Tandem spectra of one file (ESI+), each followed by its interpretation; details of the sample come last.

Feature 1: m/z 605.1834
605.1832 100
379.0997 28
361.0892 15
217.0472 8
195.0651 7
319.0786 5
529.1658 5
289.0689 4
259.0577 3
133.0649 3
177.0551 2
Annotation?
Likely formula C27H34O14 ([M+Na]+, ion C27H34NaO14+). It comes off at 213 s.
Annotated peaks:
  133.0649: C9H9O+
  177.0551: C10H9O3+
  195.0651: C10H11O4+
  217.0472: C10H10NaO4+
  259.0577: C12H12NaO5+
  289.0689: C13H14NaO6+
  319.0786: C14H16NaO7+
  361.0892: C16H18NaO8+
  379.0997: C16H20NaO9+
  605.1832: C27H34NaO14+ precursor

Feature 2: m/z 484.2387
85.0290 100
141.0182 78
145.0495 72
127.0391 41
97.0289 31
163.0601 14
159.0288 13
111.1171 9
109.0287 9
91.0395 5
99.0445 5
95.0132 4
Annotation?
Likely formula C20H34O12 ([M+NH4]+, ion C20H38NO12+). It comes off at 214 s.
Annotated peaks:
  85.0290: C4H5O2+
  91.0395: C3H7O3+
  95.0132: C5H3O2+
  97.0289: C5H5O2+
  99.0445: C5H7O2+
  109.0287: C6H5O2+
  111.1171: C8H15+
  127.0391: C6H7O3+
  141.0182: C6H5O4+
  145.0495: C6H9O4+
  159.0288: C6H7O5+
  163.0601: C6H11O5+

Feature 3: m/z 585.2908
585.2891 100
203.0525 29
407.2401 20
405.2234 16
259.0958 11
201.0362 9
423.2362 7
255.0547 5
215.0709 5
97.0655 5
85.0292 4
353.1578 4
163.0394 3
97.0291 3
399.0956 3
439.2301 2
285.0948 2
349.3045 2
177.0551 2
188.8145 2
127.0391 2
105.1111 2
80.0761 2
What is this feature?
Unassigned. It comes off at 215 s.

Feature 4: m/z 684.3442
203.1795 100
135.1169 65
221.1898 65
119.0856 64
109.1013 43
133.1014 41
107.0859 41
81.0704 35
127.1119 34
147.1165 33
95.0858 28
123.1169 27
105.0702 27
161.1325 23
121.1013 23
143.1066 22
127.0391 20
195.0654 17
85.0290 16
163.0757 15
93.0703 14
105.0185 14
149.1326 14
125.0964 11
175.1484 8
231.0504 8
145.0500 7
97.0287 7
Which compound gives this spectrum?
Likely formula C30H50O16 ([M+NH4]+, ion C30H54NO16+). It comes off at 215 s.
Annotated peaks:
  81.0704: C6H9+
  85.0290: C4H5O2+
  93.0703: C7H9+
  95.0858: C7H11+
  97.0287: C5H5O2+
  105.0185: C3H5O4+
  105.0702: C8H9+
  107.0859: C8H11+
  109.1013: C8H13+
  119.0856: C9H11+
  121.1013: C9H13+
  123.1169: C9H15+
  125.0964: C8H13O+
  127.0391: C6H7O3+
  127.1119: C8H15O+
  133.1014: C10H13+
  135.1169: C10H15+
  143.1066: C8H15O2+
  145.0500: C6H9O4+
  147.1165: C11H15+
  149.1326: C11H17+
  161.1325: C12H17+
  163.0757: C10H11O2+
  175.1484: C13H19+
  195.0654: C10H11O4+
  203.1795: C15H23+
  221.1898: C15H25O+
  231.0504: C9H11O7+

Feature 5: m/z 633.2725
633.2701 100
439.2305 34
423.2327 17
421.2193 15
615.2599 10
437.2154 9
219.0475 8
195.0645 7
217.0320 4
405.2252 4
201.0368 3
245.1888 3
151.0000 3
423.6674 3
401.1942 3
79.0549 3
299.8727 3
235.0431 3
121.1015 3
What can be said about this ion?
Formula C32H39F3N4O4S ([M+H]+), rings plus double bonds: 14. No structure assigned. It comes off at 218 s.
Annotated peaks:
  245.1888: C15H23N3+•
  615.2599: C32H38F3N4O3S+ (H2O lost)
  633.2701: C32H40F3N4O4S+ precursor

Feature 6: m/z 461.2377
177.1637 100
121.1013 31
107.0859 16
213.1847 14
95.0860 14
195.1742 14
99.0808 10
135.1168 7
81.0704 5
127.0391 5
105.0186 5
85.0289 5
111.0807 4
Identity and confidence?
Composition C22H37O10+; not identified further. It comes off at 219 s.
Annotated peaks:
  81.0704: C6H9+
  85.0289: C4H5O2+
  95.0860: C7H11+
  99.0808: C6H11O+
  105.0186: C3H5O4+
  107.0859: C8H11+
  111.0807: C7H11O+
  121.1013: C9H13+
  127.0391: C6H7O3+
  135.1168: C10H15+
  177.1637: C13H21+
  195.1742: C13H23O+
  213.1847: C13H25O2+

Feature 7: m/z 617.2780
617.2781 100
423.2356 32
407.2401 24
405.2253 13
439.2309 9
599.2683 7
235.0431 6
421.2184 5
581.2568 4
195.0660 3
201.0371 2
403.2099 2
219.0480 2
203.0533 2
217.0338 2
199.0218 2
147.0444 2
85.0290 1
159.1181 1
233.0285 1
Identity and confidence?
Likely formula C27H46O14 ([M+Na]+, ion C27H46NaO14+). It comes off at 219 s.
Annotated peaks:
  85.0290: C4H5O2+
  147.0444: C9H7O2+
  195.0660: C10H11O4+
  199.0218: C6H8NaO6+
  201.0371: C6H10NaO6+
  203.0533: C6H12NaO6+
  217.0338: C8H9O7+
  219.0480: C6H12NaO7+
  233.0285: C8H9O8+
  235.0431: C6H12NaO8+
  403.2099: C21H32NaO6+
  405.2253: C21H34NaO6+
  407.2401: C21H36NaO6+
  423.2356: C21H36NaO7+
  439.2309: C21H36NaO8+
  599.2683: C27H44NaO13+ (H2O lost)
  617.2781: C27H46NaO14+ precursor

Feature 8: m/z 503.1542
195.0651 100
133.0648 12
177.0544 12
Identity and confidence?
Composition C25H27O11+; not identified further. It comes off at 220 s.
Annotated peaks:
  133.0648: C9H9O+
  177.0544: C10H9O3+
  195.0651: C10H11O4+

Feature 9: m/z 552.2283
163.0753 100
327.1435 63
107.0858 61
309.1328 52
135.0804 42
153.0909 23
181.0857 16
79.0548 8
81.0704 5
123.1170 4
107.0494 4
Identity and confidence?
Likely formula C23H34O14 ([M+NH4]+, ion C23H38NO14+). It comes off at 221 s.
Annotated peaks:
  79.0548: C6H7+
  81.0704: C6H9+
  107.0494: C7H7O+
  107.0858: C8H11+
  123.1170: C9H15+
  135.0804: C9H11O+
  153.0909: C9H13O2+
  163.0753: C10H11O2+
  181.0857: C10H13O3+
  309.1328: C16H21O6+
  327.1435: C16H23O7+

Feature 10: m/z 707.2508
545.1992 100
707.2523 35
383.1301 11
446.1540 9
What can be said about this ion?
Likely formula C32H44O16 ([M+Na]+, ion C32H44NaO16+). It comes off at 221 s.
Annotated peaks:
  545.1992: C26H34NaO11+
  707.2523: C32H44NaO16+ precursor

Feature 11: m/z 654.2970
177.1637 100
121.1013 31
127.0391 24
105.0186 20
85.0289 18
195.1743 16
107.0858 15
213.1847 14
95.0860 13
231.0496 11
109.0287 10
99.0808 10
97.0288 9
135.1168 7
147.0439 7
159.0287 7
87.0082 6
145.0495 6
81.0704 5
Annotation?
Likely formula C28H44O16 ([M+NH4]+, ion C28H48NO16+). It comes off at 222 s.
Annotated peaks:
  81.0704: C6H9+
  85.0289: C4H5O2+
  87.0082: C3H3O3+
  95.0860: C7H11+
  97.0288: C5H5O2+
  99.0808: C6H11O+
  105.0186: C3H5O4+
  107.0858: C8H11+
  109.0287: C6H5O2+
  121.1013: C9H13+
  127.0391: C6H7O3+
  135.1168: C10H15+
  145.0495: C6H9O4+
  147.0439: C9H7O2+
  159.0287: C6H7O5+
  177.1637: C13H21+
  195.1743: C13H23O+
  213.1847: C13H25O2+
  231.0496: C9H11O7+

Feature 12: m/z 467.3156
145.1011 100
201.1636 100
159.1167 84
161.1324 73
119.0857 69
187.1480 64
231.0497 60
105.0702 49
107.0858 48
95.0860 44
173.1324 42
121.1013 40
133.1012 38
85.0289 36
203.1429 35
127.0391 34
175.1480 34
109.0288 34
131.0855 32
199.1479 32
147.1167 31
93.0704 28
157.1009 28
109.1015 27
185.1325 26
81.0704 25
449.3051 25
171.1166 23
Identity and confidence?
The ion is best explained as C30H43O4+. It comes off at 224 s.
Annotated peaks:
  81.0704: C6H9+
  85.0289: C4H5O2+
  93.0704: C7H9+
  95.0860: C7H11+
  105.0702: C8H9+
  107.0858: C8H11+
  109.0288: C6H5O2+
  109.1015: C8H13+
  119.0857: C9H11+
  121.1013: C9H13+
  127.0391: C6H7O3+
  131.0855: C10H11+
  133.1012: C10H13+
  145.1011: C11H13+
  147.1167: C11H15+
  157.1009: C12H13+
  159.1167: C12H15+
  161.1324: C12H17+
  171.1166: C13H15+
  173.1324: C13H17+
  175.1480: C13H19+
  185.1325: C14H17+
  187.1480: C14H19+
  199.1479: C15H19+
  201.1636: C15H21+
  203.1429: C14H19O+
  449.3051: C30H41O3+ (H2O lost)

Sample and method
Species: Stachytarpheta cayennensis
Acquired on: Q Exactive
Method: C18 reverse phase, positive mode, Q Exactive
Extract: methanol-water (4:1)
Latitude and longitude as deposited: 21.63 N, 158.04 W
Material: plant
Project: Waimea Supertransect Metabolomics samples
